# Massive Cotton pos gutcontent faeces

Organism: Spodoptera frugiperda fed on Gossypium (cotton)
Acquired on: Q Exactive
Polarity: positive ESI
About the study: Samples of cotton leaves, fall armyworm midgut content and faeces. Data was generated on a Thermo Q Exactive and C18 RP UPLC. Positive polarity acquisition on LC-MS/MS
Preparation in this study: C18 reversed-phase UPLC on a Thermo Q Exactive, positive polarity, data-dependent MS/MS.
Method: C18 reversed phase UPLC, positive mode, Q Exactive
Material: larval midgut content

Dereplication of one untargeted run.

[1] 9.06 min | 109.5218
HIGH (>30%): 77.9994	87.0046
Unknown.

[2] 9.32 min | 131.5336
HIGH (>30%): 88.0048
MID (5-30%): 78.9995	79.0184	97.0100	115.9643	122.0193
No confident match or formula.

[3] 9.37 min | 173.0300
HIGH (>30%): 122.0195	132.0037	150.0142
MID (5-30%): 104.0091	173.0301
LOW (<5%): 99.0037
No annotation.

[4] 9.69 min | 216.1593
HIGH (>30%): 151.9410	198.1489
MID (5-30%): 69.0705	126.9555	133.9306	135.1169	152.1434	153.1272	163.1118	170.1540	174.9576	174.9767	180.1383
Likely formula C11H21NO3 ([M+H]+, ion C11H22NO3+).
Possible structures for C11H21NO3 [M+H]+ (probability): 0.12 11-amino-11-oxoundecanoic acid, NC(=O)CCCCCCCCCC(=O)O (in silico) | 0.88 none of these
Assigned peaks: 69.0705: C5H9+ | 135.1169: C10H15+ (CH7NO3 lost) | 152.1434: C10H18N+ (CH2O2 + H2O lost) | 153.1272: C10H17O+ (CH5NO2 lost) | 163.1118: C11H15O+ (2 H2O + NH3 lost) | 170.1540: C10H20NO+ (CH2O2 lost) | 180.1383: C11H18NO+ (2 H2O lost) | 198.1489: C11H20NO2+ (H2O lost)

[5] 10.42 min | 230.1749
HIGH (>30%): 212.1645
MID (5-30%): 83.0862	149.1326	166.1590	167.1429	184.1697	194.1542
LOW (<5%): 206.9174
Likely formula C12H23NO3 ([M+H]+, ion C12H24NO3+). Likely class: Fatty Acyls.
Possible structures for C12H23NO3 [M+H]+ (probability): 0.21 12-amino-12-oxododecanoic acid, NC(=O)CCCCCCCCCCC(=O)O (in silico) | 0.79 none of these
Assigned peaks: 83.0862: C6H11+ | 149.1326: C11H17+ (CH7NO3 lost) | 166.1590: C11H20N+ (CH2O2 + H2O lost) | 167.1429: C11H19O+ (CH5NO2 lost) | 184.1697: C11H22NO+ (CH2O2 lost) | 194.1542: C12H20NO+ (2 H2O lost) | 212.1645: C12H22NO2+ (H2O lost)

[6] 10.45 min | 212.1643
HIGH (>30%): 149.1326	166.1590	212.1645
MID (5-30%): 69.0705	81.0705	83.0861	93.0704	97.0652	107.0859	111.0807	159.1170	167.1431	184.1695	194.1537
Ion formula C12H22NO2+; adduct and structure open. Co-elutes with 5, which gives this ion as a fragment: possibly formed in the source.
Assigned peaks: 69.0705: C5H9+ | 81.0705: C6H9+ | 83.0861: C6H11+ | 93.0704: C7H9+ | 97.0652: C6H9O+ | 107.0859: C8H11+ | 111.0807: C7H11O+ | 149.1326: C11H17+ (CH5NO2 lost) | 159.1170: C12H15+ (2 H2O + NH3 lost) | 166.1590: C11H20N+ (CH2O2 lost) | 167.1431: C11H19O+ (CH3NO lost) | 184.1695: C11H22NO+ (CO lost) | 194.1537: C12H20NO+ (H2O lost) | 212.1645: precursor

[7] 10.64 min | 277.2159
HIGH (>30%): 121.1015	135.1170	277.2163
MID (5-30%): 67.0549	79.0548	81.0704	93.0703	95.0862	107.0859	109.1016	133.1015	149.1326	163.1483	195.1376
Ion formula C18H29O2+; adduct and structure open.
Assigned peaks: 67.0549: C5H7+ | 79.0548: C6H7+ | 81.0704: C6H9+ | 93.0703: C7H9+ | 95.0862: C7H11+ | 107.0859: C8H11+ | 109.1016: C8H13+ | 121.1015: C9H13+ | 133.1015: C10H13+ | 135.1170: C10H15+ | 149.1326: C11H17+ | 163.1483: C12H19+ | 195.1376: C12H19O2+ (C6H10 lost) | 277.2163: precursor

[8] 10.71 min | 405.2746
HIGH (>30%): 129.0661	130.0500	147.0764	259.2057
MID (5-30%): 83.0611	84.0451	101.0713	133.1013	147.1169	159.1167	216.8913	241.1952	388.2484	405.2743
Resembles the [M+H]+ spectrum of a known compound (CCCCCCCCCCCC(=O)NC(CCC(N)=O)C(=O)O, m/z 329.2435); the precursor differs by +C6H4. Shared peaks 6, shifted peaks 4. Likely C23H36N2O4, observed as [M+H]+. Treat the relationship as a lead only.
Assigned peaks: 83.0611: C4H7N2+ | 84.0451: C4H6NO+ | 101.0713: C4H9N2O+ | 129.0661: C5H9N2O2+ | 130.0500: C5H8NO3+ | 133.1013: C10H13+ | 147.0764: C5H11N2O3+ | 147.1169: C11H15+ | 159.1167: C12H15+ | 259.2057: C18H27O+ | 388.2484: C23H34NO4+ (NH3 lost) | 405.2743: precursor

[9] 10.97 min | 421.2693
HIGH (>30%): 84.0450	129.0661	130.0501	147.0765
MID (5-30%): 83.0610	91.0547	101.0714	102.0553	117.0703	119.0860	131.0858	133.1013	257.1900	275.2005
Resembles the [M+H]+ spectrum of FA 18:3 amide of glutamine (m/z 407.2904); the precursor differs by +O -H2. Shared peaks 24, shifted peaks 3. Likely C23H36N2O5, observed as [M+H]+. Suggests CH2 oxidized to a carbonyl. The formula is firmer than the structure.
Assigned peaks: 83.0610: C4H7N2+ | 84.0450: C4H6NO+ | 91.0547: C7H7+ | 101.0714: C4H9N2O+ | 102.0553: C4H8NO2+ | 117.0703: C9H9+ | 119.0860: C9H11+ | 129.0661: C5H9N2O2+ | 130.0501: C5H8NO3+ | 131.0858: C10H11+ | 133.1013: C10H13+ | 147.0765: C5H11N2O3+ | 257.1900: C18H25O+ | 275.2005: C18H27O2+

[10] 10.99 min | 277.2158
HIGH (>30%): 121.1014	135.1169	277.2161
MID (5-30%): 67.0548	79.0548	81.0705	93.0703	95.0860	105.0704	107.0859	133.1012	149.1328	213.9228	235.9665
Ion formula C18H29O2+; adduct and structure open. Likely class: Fatty Acyls.
Assigned peaks: 67.0548: C5H7+ | 79.0548: C6H7+ | 81.0705: C6H9+ | 93.0703: C7H9+ | 95.0860: C7H11+ | 105.0704: C8H9+ | 107.0859: C8H11+ | 121.1014: C9H13+ | 133.1012: C10H13+ | 135.1169: C10H15+ | 149.1328: C11H17+ | 277.2161: precursor

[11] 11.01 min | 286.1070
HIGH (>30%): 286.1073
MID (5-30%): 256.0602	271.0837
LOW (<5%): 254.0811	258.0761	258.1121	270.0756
Likely formula C16H15NO4 ([M+H]+, ion C16H16NO4+).
Possible structures for C16H15NO4 [M+H]+ (probability): 0.10 COc1cc2oc(=O)c3c(c2c2nc(C)oc12)CCCC3 | 0.90 none of these
Assigned peaks: 254.0811: C15H12NO3+ (CH4O lost) | 256.0602: C14H10NO4+ (C2H6 lost) | 258.0761: C14H12NO4+ (C2H4 lost) | 258.1121: C15H16NO3+ (CO lost) | 271.0837: C15H13NO4+• | 286.1073: precursor

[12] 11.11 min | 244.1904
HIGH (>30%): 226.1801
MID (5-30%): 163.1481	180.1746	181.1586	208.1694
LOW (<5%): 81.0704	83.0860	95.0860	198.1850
Likely formula C13H25NO3 ([M+H]+, ion C13H26NO3+). Likely class: Fatty Acyls.
Possible structures for C13H25NO3 [M+H]+ (probability): 0.21 13-amino-13-oxotridecanoic acid, NC(=O)CCCCCCCCCCCC(=O)O (in silico) | 0.79 none of these
Assigned peaks: 81.0704: C6H9+ | 83.0860: C6H11+ | 95.0860: C7H11+ | 163.1481: C12H19+ (CH7NO3 lost) | 180.1746: C12H22N+ (CH2O2 + H2O lost) | 181.1586: C12H21O+ (CH5NO2 lost) | 198.1850: C12H24NO+ (CH2O2 lost) | 208.1694: C13H22NO+ (2 H2O lost) | 226.1801: C13H24NO2+ (H2O lost)

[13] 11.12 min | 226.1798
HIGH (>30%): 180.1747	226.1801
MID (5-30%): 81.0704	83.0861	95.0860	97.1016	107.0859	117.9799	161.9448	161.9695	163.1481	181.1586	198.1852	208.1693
Ion formula C13H24NO2+; adduct and structure open.
Assigned peaks: 81.0704: C6H9+ | 83.0861: C6H11+ | 95.0860: C7H11+ | 97.1016: C7H13+ | 107.0859: C8H11+ | 163.1481: C12H19+ (CH5NO2 lost) | 180.1747: C12H22N+ (CH2O2 lost) | 181.1586: C12H21O+ (CH3NO lost) | 198.1852: C12H24NO+ (CO lost) | 208.1693: C13H22NO+ (H2O lost) | 226.1801: precursor

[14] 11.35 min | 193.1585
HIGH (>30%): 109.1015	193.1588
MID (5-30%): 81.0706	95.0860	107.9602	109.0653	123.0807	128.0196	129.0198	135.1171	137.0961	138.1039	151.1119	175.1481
Ion formula C13H21O+; adduct and structure open.
Assigned peaks: 81.0706: C6H9+ | 95.0860: C7H11+ (C6H10O lost) | 109.0653: C7H9O+ (C6H12 lost) | 109.1015: C8H13+ (C5H8O lost) | 123.0807: C8H11O+ (C5H10 lost) | 135.1171: C10H15+ (C3H6O lost) | 137.0961: C9H13O+ (C4H8 lost) | 151.1119: C10H15O+ (C3H6 lost) | 175.1481: C13H19+ (H2O lost) | 193.1588: precursor

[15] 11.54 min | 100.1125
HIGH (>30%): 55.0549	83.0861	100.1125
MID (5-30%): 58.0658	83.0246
Ion formula C6H14N+; adduct and structure open. Likely class: Organonitrogen compounds.
Assigned peaks: 55.0549: C4H7+ (C2H7N lost) | 58.0658: C3H8N+ (C3H6 lost) | 83.0861: C6H11+ (NH3 lost) | 100.1125: precursor

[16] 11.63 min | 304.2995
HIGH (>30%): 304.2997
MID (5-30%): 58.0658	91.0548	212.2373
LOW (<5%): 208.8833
Benzododecinium, CCCCCCCCCCCC[N+](C)(C)Cc1ccccc1 or a close isomer (C21H38N, [M]+). Likely class: Benzene and substituted derivatives.
Possible structures for C21H38N [M]+ (probability): 0.96 Benzododecinium, CCCCCCCCCCCC[N+](C)(C)Cc1ccccc1 | 0.04 none of these
Assigned peaks: 58.0658: C3H8N+ | 91.0548: C7H7+ | 212.2373: C14H30N+ (C7H8 lost) | 304.2997: precursor

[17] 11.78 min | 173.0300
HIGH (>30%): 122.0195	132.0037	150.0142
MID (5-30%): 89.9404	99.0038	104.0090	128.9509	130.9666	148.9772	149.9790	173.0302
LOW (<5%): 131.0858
No confident match or formula.

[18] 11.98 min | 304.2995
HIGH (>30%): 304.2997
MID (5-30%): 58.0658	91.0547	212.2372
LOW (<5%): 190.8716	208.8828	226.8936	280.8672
Benzododecinium, CCCCCCCCCCCC[N+](C)(C)Cc1ccccc1 or a close isomer (C21H38N, [M]+). Likely class: Benzene and substituted derivatives.
Possible structures for C21H38N [M]+ (probability): 0.94 Benzododecinium, CCCCCCCCCCCC[N+](C)(C)Cc1ccccc1 | 0.06 none of these
Assigned peaks: 58.0658: C3H8N+ | 91.0547: C7H7+ | 212.2372: C14H30N+ (C7H8 lost) | 304.2997: precursor

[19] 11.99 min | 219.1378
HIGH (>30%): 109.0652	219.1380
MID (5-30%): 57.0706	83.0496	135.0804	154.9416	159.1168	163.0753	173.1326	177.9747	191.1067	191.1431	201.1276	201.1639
Ion formula C14H19O2+; adduct and structure open.
Assigned peaks: 57.0706: C4H9+ | 83.0496: C5H7O+ | 109.0652: C7H9O+ | 135.0804: C9H11O+ (C5H8O lost) | 159.1168: C12H15+ (C2H4O2 lost) | 163.0753: C10H11O2+ (C4H8 lost) | 173.1326: C13H17+ (CH2O2 lost) | 191.1067: C12H15O2+ (C2H4 lost) | 191.1431: C13H19O+ (CO lost) | 201.1276: C14H17O+ (H2O lost) | 219.1380: precursor

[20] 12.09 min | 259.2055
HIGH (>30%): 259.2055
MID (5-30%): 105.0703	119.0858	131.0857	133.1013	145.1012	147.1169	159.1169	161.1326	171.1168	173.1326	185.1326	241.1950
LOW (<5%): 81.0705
Ion formula C18H27O+; adduct and structure open.
Assigned peaks: 81.0705: C6H9+ | 105.0703: C8H9+ | 119.0858: C9H11+ | 131.0857: C10H11+ | 133.1013: C10H13+ | 145.1012: C11H13+ | 147.1169: C11H15+ | 159.1169: C12H15+ | 161.1326: C12H17+ (C6H10O lost) | 171.1168: C13H15+ (C5H12O lost) | 173.1326: C13H17+ (C5H10O lost) | 185.1326: C14H17+ (C4H10O lost) | 241.1950: C18H25+ (H2O lost) | 259.2055: precursor

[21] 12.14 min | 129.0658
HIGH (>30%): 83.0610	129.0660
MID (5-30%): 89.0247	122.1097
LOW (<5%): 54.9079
Likely formula C5H8N2O2 ([M+H]+, ion C5H9N2O2+). Likely class: Carboxylic acids and derivatives.
Assigned peaks: 83.0610: C4H7N2+ (CH2O2 lost) | 129.0660: precursor

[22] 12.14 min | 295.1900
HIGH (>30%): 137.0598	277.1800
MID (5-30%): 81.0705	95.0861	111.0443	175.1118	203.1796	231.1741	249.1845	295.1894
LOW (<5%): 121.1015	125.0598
Likely formula C17H26O4 ([M+H]+, ion C17H27O4+).
Assigned peaks: 81.0705: C6H9+ | 95.0861: C7H11+ | 111.0443: C6H7O2+ | 121.1015: C9H13+ | 125.0598: C7H9O2+ | 137.0598: C8H9O2+ | 175.1118: C12H15O+ | 203.1796: C15H23+ (C2H4O4 lost) | 231.1741: C16H23O+ (CH2O2 + H2O lost) | 277.1800: C17H25O3+ (H2O lost) | 295.1894: precursor

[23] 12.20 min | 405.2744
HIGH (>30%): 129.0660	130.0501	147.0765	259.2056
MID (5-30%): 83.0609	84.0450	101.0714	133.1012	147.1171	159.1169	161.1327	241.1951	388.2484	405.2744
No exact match. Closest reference: FA 20:3 amide of glutamine ([M+H]+ 435.3217), shifted by -30.0470 (-C2H6). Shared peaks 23, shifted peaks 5. So [M+H]+ of C23H36N2O4. The scaffold is a hypothesis.
Assigned peaks: 83.0609: C4H7N2+ | 84.0450: C4H6NO+ | 101.0714: C4H9N2O+ | 129.0660: C5H9N2O2+ | 130.0501: C5H8NO3+ | 133.1012: C10H13+ | 147.0765: C5H11N2O3+ | 147.1171: C11H15+ | 159.1169: C12H15+ | 161.1327: C12H17+ | 241.1951: C18H25+ | 259.2056: C18H27O+ | 405.2744: precursor

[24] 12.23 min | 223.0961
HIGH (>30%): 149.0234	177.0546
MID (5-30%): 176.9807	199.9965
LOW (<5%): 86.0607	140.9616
Diethyl phthalate, CCOC(=O)c1ccccc1C(=O)OCC or a close isomer (C12H14O4, [M+H]+). Likely class: Benzene and substituted derivatives.
Possible structures for C12H14O4 [M+H]+ (probability): 0.48 Diethyl phthalate, CCOC(=O)c1ccccc1C(=O)OCC | 0.52 none of these
Assigned peaks: 149.0234: C8H5O3+ (C4H10O lost) | 177.0546: C10H9O3+ (C2H6O lost)

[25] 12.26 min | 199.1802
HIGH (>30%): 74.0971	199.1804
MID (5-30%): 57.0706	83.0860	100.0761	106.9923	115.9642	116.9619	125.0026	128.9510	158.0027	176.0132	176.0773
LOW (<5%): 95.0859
Likely formula C11H22N2O ([M+H]+, ion C11H23N2O+). Likely class: Organic carbonic acids and derivatives.
Possible structures for C11H22N2O [M+H]+ (probability): 0.32 3-cyclohexyl-1,1-diethylurea, CCN(CC)C(=O)NC1CCCCC1 | 0.68 none of these
Assigned peaks: 57.0706: C4H9+ | 74.0971: C4H12N+ | 83.0860: C6H11+ | 95.0859: C7H11+ | 100.0761: C5H10NO+ (C6H13N lost) | 199.1804: precursor

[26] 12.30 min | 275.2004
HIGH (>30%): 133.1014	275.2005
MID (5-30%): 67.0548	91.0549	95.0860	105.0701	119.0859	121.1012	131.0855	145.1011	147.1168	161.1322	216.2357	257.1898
Ion formula C18H27O2+; adduct and structure open. Likely class: Fatty Acyls.
Assigned peaks: 67.0548: C5H7+ | 91.0549: C7H7+ | 95.0860: C7H11+ | 105.0701: C8H9+ | 119.0859: C9H11+ | 121.1012: C9H13+ | 131.0855: C10H11+ | 133.1014: C10H13+ | 145.1011: C11H13+ | 147.1168: C11H15+ | 161.1322: C12H17+ | 257.1898: C18H25O+ (H2O lost) | 275.2005: precursor

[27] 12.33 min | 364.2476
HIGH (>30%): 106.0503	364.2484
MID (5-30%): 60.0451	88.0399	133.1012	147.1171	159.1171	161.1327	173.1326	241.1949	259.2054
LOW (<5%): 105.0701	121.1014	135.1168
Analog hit: a known compound | CCCCCCCCCCCC(=O)NC(CO)C(=O)O | [M+H]+ | delta +76.0313 | +C6H4. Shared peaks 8, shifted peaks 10. So [M+H]+ of C21H33NO4. The scaffold is a hypothesis.
Assigned peaks: 60.0451: C2H6NO+ | 88.0399: C3H6NO2+ | 105.0701: C8H9+ | 106.0503: C3H8NO3+ | 121.1014: C9H13+ | 133.1012: C10H13+ | 135.1168: C10H15+ | 147.1171: C11H15+ | 159.1171: C12H15+ | 161.1327: C12H17+ | 173.1326: C13H17+ | 259.2054: C18H27O+ | 364.2484: precursor

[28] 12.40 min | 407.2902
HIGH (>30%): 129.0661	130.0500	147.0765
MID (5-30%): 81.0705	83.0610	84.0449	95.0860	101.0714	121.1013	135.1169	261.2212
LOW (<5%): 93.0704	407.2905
FA 18:3 amide of glutamine, C23H38N2O4, [M+H]+ (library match). Belongs to N-acyl amide.
Assigned peaks: 81.0705: C6H9+ | 83.0610: C4H7N2+ | 84.0449: C4H6NO+ | 93.0704: C7H9+ | 95.0860: C7H11+ | 101.0714: C4H9N2O+ | 121.1013: C9H13+ | 129.0661: C5H9N2O2+ | 130.0500: C5H8NO3+ | 135.1169: C10H15+ | 147.0765: C5H11N2O3+ | 261.2212: C18H29O+ | 407.2905: precursor

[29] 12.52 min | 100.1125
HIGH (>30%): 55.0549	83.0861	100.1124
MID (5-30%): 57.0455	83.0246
Ion formula C6H14N+; adduct and structure open.
Assigned peaks: 55.0549: C4H7+ (C2H7N lost) | 83.0861: C6H11+ (NH3 lost) | 100.1124: precursor

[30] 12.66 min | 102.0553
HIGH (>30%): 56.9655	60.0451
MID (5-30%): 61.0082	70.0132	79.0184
Ion formula C4H8NO2+; adduct and structure open.
Assigned peaks: 60.0451: C2H6NO+ (C2H2O lost)

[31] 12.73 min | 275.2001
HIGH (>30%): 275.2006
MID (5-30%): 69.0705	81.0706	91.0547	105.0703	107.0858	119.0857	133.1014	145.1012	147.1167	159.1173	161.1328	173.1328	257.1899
Ion formula C18H27O2+; adduct and structure open.
Assigned peaks: 69.0705: C5H9+ | 81.0706: C6H9+ | 91.0547: C7H7+ | 105.0703: C8H9+ | 107.0858: C8H11+ | 119.0857: C9H11+ | 133.1014: C10H13+ | 145.1012: C11H13+ | 147.1167: C11H15+ | 159.1173: C12H15+ | 161.1328: C12H17+ | 173.1328: C13H17+ | 257.1899: C18H25O+ (H2O lost) | 275.2006: precursor

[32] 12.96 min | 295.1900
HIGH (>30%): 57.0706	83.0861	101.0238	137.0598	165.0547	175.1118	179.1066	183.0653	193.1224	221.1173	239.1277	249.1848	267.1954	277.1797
Ion formula C17H27O4+; adduct and structure open.
Assigned peaks: 57.0706: C4H9+ | 83.0861: C6H11+ | 101.0238: C4H5O3+ | 137.0598: C8H9O2+ | 165.0547: C9H9O3+ | 175.1118: C12H15O+ | 179.1066: C11H15O2+ | 183.0653: C9H11O4+ | 193.1224: C12H17O2+ | 221.1173: C13H17O3+ (C4H10O lost) | 239.1277: C13H19O4+ (C4H8 lost) | 249.1848: C16H25O2+ (CH2O2 lost) | 267.1954: C16H27O3+ (CO lost) | 277.1797: C17H25O3+ (H2O lost)

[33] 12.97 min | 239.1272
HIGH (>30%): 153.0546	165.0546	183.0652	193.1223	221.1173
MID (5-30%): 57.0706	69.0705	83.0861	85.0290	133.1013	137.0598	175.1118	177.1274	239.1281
Ion formula C13H19O4+; adduct and structure open.
Assigned peaks: 57.0706: C4H9+ | 69.0705: C5H9+ | 83.0861: C6H11+ | 85.0290: C4H5O2+ | 133.1013: C10H13+ | 137.0598: C8H9O2+ | 153.0546: C8H9O3+ (C5H10O lost) | 165.0546: C9H9O3+ (C4H10O lost) | 175.1118: C12H15O+ (CH2O2 + H2O lost) | 177.1274: C12H17O+ (CH2O3 lost) | 183.0652: C9H11O4+ (C4H8 lost) | 193.1223: C12H17O2+ (CH2O2 lost) | 221.1173: C13H17O3+ (H2O lost) | 239.1281: precursor
